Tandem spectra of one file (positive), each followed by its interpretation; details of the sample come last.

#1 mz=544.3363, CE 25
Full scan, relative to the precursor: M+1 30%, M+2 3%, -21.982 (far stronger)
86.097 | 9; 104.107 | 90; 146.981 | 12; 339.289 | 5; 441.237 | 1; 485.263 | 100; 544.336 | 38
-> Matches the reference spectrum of LPC 18:1: C26H52NO7P, ion [M+Na]+. Eluted at 122 s.
Peak formulas, by exact mass: 544.336 C26H52NNaO7P+ precursor; 485.263 C23H43NaO7P+ loss of C3H9N; 441.237 C21H39NaO6P+; 339.289 C21H39O3+; 146.981 C2H5NaO4P+; 104.107 C5H14NO+; 86.097 C5H12N+

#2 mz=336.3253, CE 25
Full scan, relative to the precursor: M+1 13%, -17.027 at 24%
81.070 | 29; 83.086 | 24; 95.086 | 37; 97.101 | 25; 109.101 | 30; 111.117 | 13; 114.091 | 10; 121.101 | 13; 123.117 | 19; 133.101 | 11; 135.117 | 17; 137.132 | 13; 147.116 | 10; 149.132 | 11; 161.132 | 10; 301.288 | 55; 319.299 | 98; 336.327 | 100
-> Ion formula C22H42NO+; adduct and structure open. Eluted at 122 s.
Peak formulas, by exact mass: 336.327 C22H42NO+ precursor; 319.299 C22H39O+ loss of NH3; 301.288 C22H37+ loss of H2O + NH3; 161.132 C12H17+; 149.132 C11H17+; 147.116 C11H15+; 137.132 C10H17+; 135.117 C10H15+; 133.101 C10H13+; 123.117 C9H15+; 121.101 C9H13+; 114.091 C6H12NO+; 111.117 C8H15+; 109.101 C8H13+; 97.101 C7H13+; 95.086 C7H11+; 83.086 C6H11+; 81.070 C6H9+

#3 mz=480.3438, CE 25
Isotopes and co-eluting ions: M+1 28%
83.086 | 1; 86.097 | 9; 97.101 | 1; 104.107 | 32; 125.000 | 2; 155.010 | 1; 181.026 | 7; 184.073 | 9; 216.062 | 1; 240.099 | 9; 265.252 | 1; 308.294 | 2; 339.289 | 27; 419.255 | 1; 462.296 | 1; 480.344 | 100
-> C24H51NO6P+; most likely C24H50NO6P as [M+H]+. No structure assigned. Eluted at 123 s.
Peak formulas, by exact mass: 480.344 C24H51NO6P+ precursor; 339.289 C21H39O3+; 308.294 C20H38NO+; 240.099 C8H19NO5P+; 184.073 C5H15NO4P+; 181.026 C5H10O5P+; 125.000 C2H6O4P+; 104.107 C5H14NO+; 86.097 C5H12N+

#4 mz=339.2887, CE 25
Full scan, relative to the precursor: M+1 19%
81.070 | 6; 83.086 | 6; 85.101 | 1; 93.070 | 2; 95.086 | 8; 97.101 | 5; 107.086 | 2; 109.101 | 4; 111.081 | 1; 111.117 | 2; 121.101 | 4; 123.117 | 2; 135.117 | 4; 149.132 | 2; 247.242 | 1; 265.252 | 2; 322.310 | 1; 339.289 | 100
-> Ion formula C21H39O3+; adduct and structure open. Eluted at 124 s.
Peak formulas, by exact mass: 339.289 C21H39O3+ precursor; 265.252 C18H33O+ loss of C3H6O2; 247.242 C18H31+ loss of C3H8O3; 149.132 C11H17+; 135.117 C10H15+; 123.117 C9H15+; 121.101 C9H13+; 111.117 C8H15+; 111.081 C7H11O+; 109.101 C8H13+; 107.086 C8H11+; 97.101 C7H13+; 95.086 C7H11+; 93.070 C7H9+; 85.101 C6H13+; 83.086 C6H11+; 81.070 C6H9+

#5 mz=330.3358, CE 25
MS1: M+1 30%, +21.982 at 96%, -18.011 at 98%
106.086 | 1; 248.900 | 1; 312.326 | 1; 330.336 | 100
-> Ion formula C20H44NO2+; adduct and structure open. Eluted at 124 s.
Peak formulas, by exact mass: 330.336 C20H44NO2+ precursor; 312.326 C20H42NO+ loss of H2O; 106.086 C4H12NO2+

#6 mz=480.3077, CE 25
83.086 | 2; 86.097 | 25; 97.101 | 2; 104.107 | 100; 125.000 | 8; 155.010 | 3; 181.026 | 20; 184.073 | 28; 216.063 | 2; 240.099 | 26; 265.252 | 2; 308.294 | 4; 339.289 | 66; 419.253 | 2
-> Ion formula C23H47NO7P+; adduct and structure open. Eluted at 124 s.
Peak formulas, by exact mass: 339.289 C21H39O3+; 308.294 C20H38NO+; 240.099 C8H19NO5P+; 184.073 C5H15NO4P+; 181.026 C5H10O5P+; 125.000 C2H6O4P+; 104.107 C5H14NO+; 86.097 C5H12N+

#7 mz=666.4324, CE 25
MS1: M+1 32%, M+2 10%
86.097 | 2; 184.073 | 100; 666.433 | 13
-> Ion formula C33H65NO10P+; adduct and structure open. Eluted at 125 s.
Peak formulas, by exact mass: 666.433 C33H65NO10P+ precursor; 184.073 C5H15NO4P+

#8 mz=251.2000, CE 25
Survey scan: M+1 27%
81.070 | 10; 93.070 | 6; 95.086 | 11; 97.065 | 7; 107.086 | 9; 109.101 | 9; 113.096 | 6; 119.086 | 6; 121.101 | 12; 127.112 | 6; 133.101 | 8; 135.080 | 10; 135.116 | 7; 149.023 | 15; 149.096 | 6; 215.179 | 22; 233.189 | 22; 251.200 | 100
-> Ion formula C16H27O2+; adduct and structure open. Eluted at 125 s.
Peak formulas, by exact mass: 251.200 C16H27O2+ precursor; 233.189 C16H25O+ loss of H2O; 215.179 C16H23+ loss of 2 H2O; 149.096 C10H13O+; 135.116 C10H15+; 135.080 C9H11O+; 133.101 C10H13+; 127.112 C8H15O+; 121.101 C9H13+; 119.086 C9H11+; 113.096 C7H13O+; 109.101 C8H13+; 107.086 C8H11+; 97.065 C6H9O+; 95.086 C7H11+; 93.070 C7H9+; 81.070 C6H9+

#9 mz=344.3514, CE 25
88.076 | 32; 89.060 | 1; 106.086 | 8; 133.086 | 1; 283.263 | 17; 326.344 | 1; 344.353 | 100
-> Ion formula C21H46NO2+; adduct and structure open. Eluted at 127 s.

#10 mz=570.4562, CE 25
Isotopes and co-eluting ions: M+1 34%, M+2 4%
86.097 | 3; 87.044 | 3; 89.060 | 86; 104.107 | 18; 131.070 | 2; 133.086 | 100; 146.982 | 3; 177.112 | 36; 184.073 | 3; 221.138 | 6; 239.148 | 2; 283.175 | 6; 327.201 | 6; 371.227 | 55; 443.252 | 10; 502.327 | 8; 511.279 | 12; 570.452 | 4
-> C29H64NO9+; most likely C29H60O9 as [M+NH4]+. No structure assigned. Eluted at 127 s.
Peak formulas, by exact mass: 570.452 C29H64NO9+ precursor; 371.227 C16H35O9+; 327.201 C14H31O8+; 283.175 C12H27O7+; 221.138 C10H21O5+; 177.112 C8H17O4+; 133.086 C6H13O3+; 89.060 C4H9O2+
Chance of each structure for C29H60O9 [M+NH4]+: CCCCCCCCCCCC(C)OCCOCCOCCOCCOCCOCCOCCOCCO, p=26%; CCCCCCCCCCCCCOCCOCCOCCOCCOCCOCCOCCOCCO, p=14%; CCCCCCCCCCC(CC)OCCOCCOCCOCCOCCOCCOCCOCCO (in silico), p=4%; CCCCCCC(CCCCCC)OCCOCCOCCOCCOCCOCCOCCOCCO (in silico), p=3%; not listed, p=53%

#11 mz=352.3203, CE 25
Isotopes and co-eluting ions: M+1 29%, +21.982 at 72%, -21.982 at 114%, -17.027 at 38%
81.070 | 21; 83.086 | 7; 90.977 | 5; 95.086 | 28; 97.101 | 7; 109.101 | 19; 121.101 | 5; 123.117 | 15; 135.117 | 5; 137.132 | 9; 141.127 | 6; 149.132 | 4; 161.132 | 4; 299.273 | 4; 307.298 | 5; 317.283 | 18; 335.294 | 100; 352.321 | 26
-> Ion formula C22H42NO2+; adduct and structure open. Eluted at 127 s.
Peak formulas, by exact mass: 352.321 C22H42NO2+ precursor; 335.294 C22H39O2+ loss of NH3; 317.283 C22H37O+ loss of H2O + NH3; 149.132 C11H17+; 141.127 C9H17O+; 137.132 C10H17+; 135.117 C10H15+; 123.117 C9H15+; 121.101 C9H13+; 109.101 C8H13+; 97.101 C7H13+; 95.086 C7H11+; 83.086 C6H11+; 81.070 C6H9+

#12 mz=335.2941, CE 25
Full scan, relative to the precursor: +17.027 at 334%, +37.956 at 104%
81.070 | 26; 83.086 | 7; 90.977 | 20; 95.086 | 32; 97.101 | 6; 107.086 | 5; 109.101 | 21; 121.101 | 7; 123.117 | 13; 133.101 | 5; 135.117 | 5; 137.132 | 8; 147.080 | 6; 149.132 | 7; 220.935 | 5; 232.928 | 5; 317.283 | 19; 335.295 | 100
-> Ion formula C22H39O2+; adduct and structure open. Co-elutes with scan 11, which gives this ion as a fragment: possibly formed in the source. Eluted at 129 s.
Peak formulas, by exact mass: 335.295 C22H39O2+ precursor; 317.283 C22H37O+ loss of H2O; 149.132 C11H17+; 147.080 C10H11O+; 137.132 C10H17+; 135.117 C10H15+; 133.101 C10H13+; 123.117 C9H15+; 121.101 C9H13+; 109.101 C8H13+; 107.086 C8H11+; 97.101 C7H13+; 95.086 C7H11+; 83.086 C6H11+; 81.070 C6H9+

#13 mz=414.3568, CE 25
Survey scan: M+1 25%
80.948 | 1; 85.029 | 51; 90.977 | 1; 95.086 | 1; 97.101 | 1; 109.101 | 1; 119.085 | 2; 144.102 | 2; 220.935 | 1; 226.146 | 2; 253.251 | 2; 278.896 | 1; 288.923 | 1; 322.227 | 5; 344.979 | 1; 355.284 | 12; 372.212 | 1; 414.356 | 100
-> Lipid: CAR 17:0 (C24H47NO4, [M+H]+). Eluted at 129 s.
Peak formulas, by exact mass: 414.356 C24H48NO4+ precursor; 355.284 C21H39O4+ loss of C3H9N; 85.029 C4H5O2+

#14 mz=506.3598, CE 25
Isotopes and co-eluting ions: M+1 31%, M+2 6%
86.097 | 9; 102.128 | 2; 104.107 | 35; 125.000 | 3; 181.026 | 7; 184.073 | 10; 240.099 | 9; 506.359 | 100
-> Lipid LPC O-18:2 (C26H52NO6P, [M+H]+); chains and positions are not fixed. Eluted at 130 s.
Peak formulas, by exact mass: 506.359 C26H53NO6P+ precursor; 240.099 C8H19NO5P+; 184.073 C5H15NO4P+; 181.026 C5H10O5P+; 125.000 C2H6O4P+; 104.107 C5H14NO+; 102.128 C6H16N+; 86.097 C5H12N+

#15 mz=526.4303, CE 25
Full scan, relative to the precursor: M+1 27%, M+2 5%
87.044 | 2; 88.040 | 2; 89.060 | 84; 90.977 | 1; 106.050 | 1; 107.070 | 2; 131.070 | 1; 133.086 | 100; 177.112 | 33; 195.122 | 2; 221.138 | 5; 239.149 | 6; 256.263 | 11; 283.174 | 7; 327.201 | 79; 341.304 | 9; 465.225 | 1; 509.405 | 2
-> C27H60NO8+; most likely C27H56O8 as [M+NH4]+. No structure assigned. Eluted at 131 s.
Peak formulas, by exact mass: 327.201 C14H31O8+; 256.263 C16H34NO+; 239.149 C10H23O6+
Chance of each structure for C27H56O8 [M+NH4]+: CCCCCCCCCCCCCOCCOCCOCCOCCOCCOCCOCCO, p=19%; CCCCCCCCCCCC(C)OCCOCCOCCOCCOCCOCCOCCO (in silico), p=10%; not listed, p=71%

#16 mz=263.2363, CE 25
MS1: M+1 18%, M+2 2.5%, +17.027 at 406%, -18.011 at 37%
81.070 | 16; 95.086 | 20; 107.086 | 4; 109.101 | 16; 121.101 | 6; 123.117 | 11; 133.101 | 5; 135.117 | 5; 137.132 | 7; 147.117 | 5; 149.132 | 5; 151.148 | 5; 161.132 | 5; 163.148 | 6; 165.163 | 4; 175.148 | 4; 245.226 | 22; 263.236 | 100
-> Ion formula C18H31O+; adduct and structure open. Eluted at 133 s.
Peak formulas, by exact mass: 263.236 C18H31O+ precursor; 245.226 C18H29+ loss of H2O; 175.148 C13H19+ loss of C5H12O; 165.163 C12H21+ loss of C6H10O; 163.148 C12H19+; 161.132 C12H17+; 151.148 C11H19+; 149.132 C11H17+; 147.117 C11H15+; 137.132 C10H17+; 135.117 C10H15+; 133.101 C10H13+; 123.117 C9H15+; 121.101 C9H13+; 109.101 C8H13+; 107.086 C8H11+; 95.086 C7H11+; 81.070 C6H9+

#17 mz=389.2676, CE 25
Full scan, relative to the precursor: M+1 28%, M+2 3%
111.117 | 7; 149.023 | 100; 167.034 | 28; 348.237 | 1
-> Ion formula C24H37O4+; adduct and structure open. Eluted at 133 s.
Peak formulas, by exact mass: 167.034 C8H7O4+; 149.023 C8H5O3+; 111.117 C8H15+
Chance of each structure for C24H36O4 [M+H]+: 2-O-(2-cyclohexylethyl) 1-O-octyl benzene-1,2-dicarboxylate, CCCCCCCCOC(=O)c1ccccc1C(=O)OCCC1CCCCC1, p=8%; 2-O-(2-ethylcyclohexyl) 1-O-octyl benzene-1,2-dicarboxylate, CCCCCCCCOC(=O)c1ccccc1C(=O)OC1CCCCC1CC, p=6%; CCCCC(CC)COC(=O)c1ccccc1C(=O)OCCC1CCCCC1, p=6%; not listed, p=80%

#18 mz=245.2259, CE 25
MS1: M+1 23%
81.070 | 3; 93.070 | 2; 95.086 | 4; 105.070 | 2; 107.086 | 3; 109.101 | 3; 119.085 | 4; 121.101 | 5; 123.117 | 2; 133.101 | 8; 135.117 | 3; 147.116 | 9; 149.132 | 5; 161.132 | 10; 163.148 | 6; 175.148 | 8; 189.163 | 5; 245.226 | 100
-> Ion formula C18H29+; adduct and structure open. Possibly formed in the source. Eluted at 133 s.
Peak formulas, by exact mass: 245.226 C18H29+ precursor; 189.163 C14H21+ loss of C4H8; 175.148 C13H19+ loss of C5H10; 163.148 C12H19+ loss of C6H10; 161.132 C12H17+ loss of C6H12; 149.132 C11H17+ loss of C7H12; 147.116 C11H15+ loss of C7H14; 135.117 C10H15+; 133.101 C10H13+; 123.117 C9H15+; 121.101 C9H13+; 119.085 C9H11+; 109.101 C8H13+; 107.086 C8H11+; 105.070 C8H9+; 95.086 C7H11+; 93.070 C7H9+; 81.070 C6H9+

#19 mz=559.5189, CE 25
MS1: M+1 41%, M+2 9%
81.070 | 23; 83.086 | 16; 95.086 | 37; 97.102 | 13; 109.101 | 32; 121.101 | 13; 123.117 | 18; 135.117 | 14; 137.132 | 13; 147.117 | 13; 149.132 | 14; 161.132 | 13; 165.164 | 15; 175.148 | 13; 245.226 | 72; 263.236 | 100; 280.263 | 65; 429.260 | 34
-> Ion formula C36H67N2O2+; adduct and structure open. Eluted at 133 s.
Peak formulas, by exact mass: 280.263 C18H34NO+; 263.236 C18H31O+; 245.226 C18H29+; 175.148 C13H19+; 165.164 C12H21+; 161.132 C12H17+; 149.132 C11H17+; 147.117 C11H15+; 137.132 C10H17+; 135.117 C10H15+; 123.117 C9H15+; 121.101 C9H13+; 109.101 C8H13+; 97.102 C7H13+; 95.086 C7H11+; 83.086 C6H11+; 81.070 C6H9+

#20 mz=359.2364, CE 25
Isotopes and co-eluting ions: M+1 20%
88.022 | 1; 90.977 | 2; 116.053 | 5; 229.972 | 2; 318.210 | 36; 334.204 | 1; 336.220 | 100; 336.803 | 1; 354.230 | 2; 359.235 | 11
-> Unassigned. Eluted at 135 s.

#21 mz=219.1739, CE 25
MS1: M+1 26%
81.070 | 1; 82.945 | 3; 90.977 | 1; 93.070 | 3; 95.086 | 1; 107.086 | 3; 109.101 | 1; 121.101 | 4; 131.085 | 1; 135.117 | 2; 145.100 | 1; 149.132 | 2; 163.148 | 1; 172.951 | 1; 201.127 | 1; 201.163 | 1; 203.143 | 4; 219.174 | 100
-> Ion formula C15H23O+; adduct and structure open. Eluted at 137 s.
Peak formulas, by exact mass: 219.174 C15H23O+ precursor; 203.143 C14H19O+ loss of CH4; 163.148 C12H19+ loss of C3H4O; 149.132 C11H17+ loss of C4H6O; 145.100 C11H13+ loss of C4H10O; 135.117 C10H15+ loss of C5H8O; 131.085 C10H11+ loss of C5H12O; 121.101 C9H13+ loss of C6H10O; 109.101 C8H13+; 107.086 C8H11+; 95.086 C7H11+; 93.070 C7H9+; 81.070 C6H9+

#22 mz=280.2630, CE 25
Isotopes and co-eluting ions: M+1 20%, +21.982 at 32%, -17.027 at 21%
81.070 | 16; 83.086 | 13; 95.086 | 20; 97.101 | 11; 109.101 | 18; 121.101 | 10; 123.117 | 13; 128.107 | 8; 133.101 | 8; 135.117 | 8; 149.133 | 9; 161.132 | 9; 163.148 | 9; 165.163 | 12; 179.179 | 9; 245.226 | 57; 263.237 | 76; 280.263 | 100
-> Ion formula C18H34NO+; adduct and structure open. Eluted at 137 s.
Peak formulas, by exact mass: 280.263 C18H34NO+ precursor; 263.237 C18H31O+ loss of NH3; 245.226 C18H29+ loss of H2O + NH3; 179.179 C13H23+; 165.163 C12H21+; 163.148 C12H19+; 149.133 C11H17+; 135.117 C10H15+; 133.101 C10H13+; 128.107 C7H14NO+; 123.117 C9H15+; 121.101 C9H13+; 109.101 C8H13+; 97.101 C7H13+; 95.086 C7H11+; 83.086 C6H11+; 81.070 C6H9+

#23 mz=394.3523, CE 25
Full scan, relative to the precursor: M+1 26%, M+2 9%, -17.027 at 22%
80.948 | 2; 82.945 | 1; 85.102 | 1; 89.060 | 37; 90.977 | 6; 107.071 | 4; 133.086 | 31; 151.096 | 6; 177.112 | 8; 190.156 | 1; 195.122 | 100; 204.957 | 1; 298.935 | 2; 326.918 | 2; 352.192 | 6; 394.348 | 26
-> C21H48NO5+; most likely C21H44O5 as [M+NH4]+. No structure assigned. Eluted at 141 s.
Peak formulas, by exact mass: 195.122 C8H19O5+; 151.096 C6H15O4+
Chance of each structure for C21H44O5 [M+NH4]+: 2-[2-[2-(2-tridecoxyethoxy)ethoxy]ethoxy]ethanol, CCCCCCCCCCCCCOCCOCCOCCOCCO, p=13%; 2-[2-[2-(2-tridecan-7-yloxyethoxy)ethoxy]ethoxy]ethanol, CCCCCCC(CCCCCC)OCCOCCOCCOCCO, p=6%; CCCCCCCCCCCC(C)OCCOCCOCCOCCO (in silico), p=4%; not listed, p=77%

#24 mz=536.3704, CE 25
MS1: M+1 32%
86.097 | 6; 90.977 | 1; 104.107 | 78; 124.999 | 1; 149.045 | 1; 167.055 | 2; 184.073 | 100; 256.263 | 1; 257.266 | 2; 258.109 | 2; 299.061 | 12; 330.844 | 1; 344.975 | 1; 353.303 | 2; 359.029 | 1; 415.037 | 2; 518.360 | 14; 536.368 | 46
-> Fragments are those of a lysophosphatidylcholine. Mass fits LPC 19:1, C27H54NO7P, as [M+H]+. Eluted at 142 s.
Peak formulas, by exact mass: 536.368 C27H55NO7P+ precursor; 518.360 C27H53NO6P+ loss of H2O; 184.073 C5H15NO4P+; 104.107 C5H14NO+; 86.097 C5H12N+

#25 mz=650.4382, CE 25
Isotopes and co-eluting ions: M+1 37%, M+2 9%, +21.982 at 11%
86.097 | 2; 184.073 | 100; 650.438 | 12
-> Ion formula C33H65NO9P+; adduct and structure open. Likely class: Glycerophospholipids. Eluted at 143 s.
Peak formulas, by exact mass: 650.438 C33H65NO9P+ precursor; 184.073 C5H15NO4P+

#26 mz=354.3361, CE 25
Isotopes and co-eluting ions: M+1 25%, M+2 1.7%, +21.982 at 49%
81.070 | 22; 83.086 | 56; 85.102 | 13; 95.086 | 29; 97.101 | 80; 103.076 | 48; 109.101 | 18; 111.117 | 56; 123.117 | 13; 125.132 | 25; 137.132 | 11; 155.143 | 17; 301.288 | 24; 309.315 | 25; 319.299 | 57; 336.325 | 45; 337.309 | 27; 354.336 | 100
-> Ion formula C22H44NO2+; adduct and structure open. Eluted at 149 s.
Peak formulas, by exact mass: 354.336 C22H44NO2+ precursor; 336.325 C22H42NO+ loss of H2O; 319.299 C22H39O+ loss of H2O + NH3; 309.315 C21H41O+ loss of CH3NO; 301.288 C22H37+ loss of 2 H2O + NH3; 155.143 C10H19O+; 137.132 C10H17+; 125.132 C9H17+; 123.117 C9H15+; 111.117 C8H15+; 109.101 C8H13+; 103.076 C5H11O2+; 97.101 C7H13+; 95.086 C7H11+; 85.102 C6H13+; 83.086 C6H11+; 81.070 C6H9+

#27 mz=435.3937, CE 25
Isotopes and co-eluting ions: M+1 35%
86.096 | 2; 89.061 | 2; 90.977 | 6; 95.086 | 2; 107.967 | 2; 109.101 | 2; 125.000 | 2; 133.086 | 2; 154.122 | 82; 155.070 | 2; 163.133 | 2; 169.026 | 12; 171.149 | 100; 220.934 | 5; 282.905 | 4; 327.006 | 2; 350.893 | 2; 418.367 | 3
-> Ion formula C27H51N2O2+; adduct and structure open. Eluted at 155 s.
Peak formulas, by exact mass: 171.149 C9H19N2O+; 154.122 C9H16NO+

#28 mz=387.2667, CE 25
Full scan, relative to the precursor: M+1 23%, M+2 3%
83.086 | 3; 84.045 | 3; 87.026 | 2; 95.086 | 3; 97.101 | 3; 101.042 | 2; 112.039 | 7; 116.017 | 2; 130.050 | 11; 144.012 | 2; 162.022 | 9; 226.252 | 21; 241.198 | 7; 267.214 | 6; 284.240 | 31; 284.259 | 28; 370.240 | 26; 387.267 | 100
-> C20H39N2O3S+; most likely C20H38N2O3S as [M+H]+. No structure assigned. Eluted at 157 s.
Peak formulas, by exact mass: 387.267 C20H39N2O3S+ precursor; 370.240 C20H36NO3S+ loss of NH3; 284.259 C17H34NO2+; 284.240 C17H34NS+; 267.214 C17H31S+; 241.198 C15H29S+; 226.252 C15H32N+; 162.022 C5H8NO3S+; 144.012 C5H6NO2S+; 130.050 C5H8NO3+; 116.017 C4H6NOS+; 112.039 C5H6NO2+; 101.042 C5H9S+; 97.101 C7H13+; 95.086 C7H11+; 87.026 C4H7S+; 84.045 C4H6NO+; 83.086 C6H11+
Chance of each structure for C20H38N2O3S [M+H]+: CCCCCCCCCCCCCCC1NC(C(=O)NCC(=O)O)CS1 (in silico), p=19%; not listed, p=81%

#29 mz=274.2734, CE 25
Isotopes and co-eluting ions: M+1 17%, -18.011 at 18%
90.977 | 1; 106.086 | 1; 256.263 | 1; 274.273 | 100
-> Ion formula C16H36NO2+; adduct and structure open. Eluted at 158 s.
Peak formulas, by exact mass: 274.273 C16H36NO2+ precursor; 256.263 C16H34NO+ loss of H2O; 106.086 C4H12NO2+
Chance of each structure: Palmitic acid, CCCCCCCCCCCCCCCC(=O)O as [M+NH4]+, p=30%; Lauryldiethanolamine, CCCCCCCCCCCCN(CCO)CCO as [M+H]+, p=5%; not listed, p=65%

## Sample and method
Species: Homo sapiens
Acquired on: ABI Sciex 6600 TripleTOF
Study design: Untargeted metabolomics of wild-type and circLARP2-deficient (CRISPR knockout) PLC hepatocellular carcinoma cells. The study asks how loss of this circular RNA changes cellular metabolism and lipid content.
Sample: strain: PLC/PRF/5 (PLC) hepatocellular carcinoma cell line; material: Cultured cells; genotype: wild type; chromatography: HILIC; ACQUITY UPLC BEH Amide (100 x 2.1mm,1.7um)
Project: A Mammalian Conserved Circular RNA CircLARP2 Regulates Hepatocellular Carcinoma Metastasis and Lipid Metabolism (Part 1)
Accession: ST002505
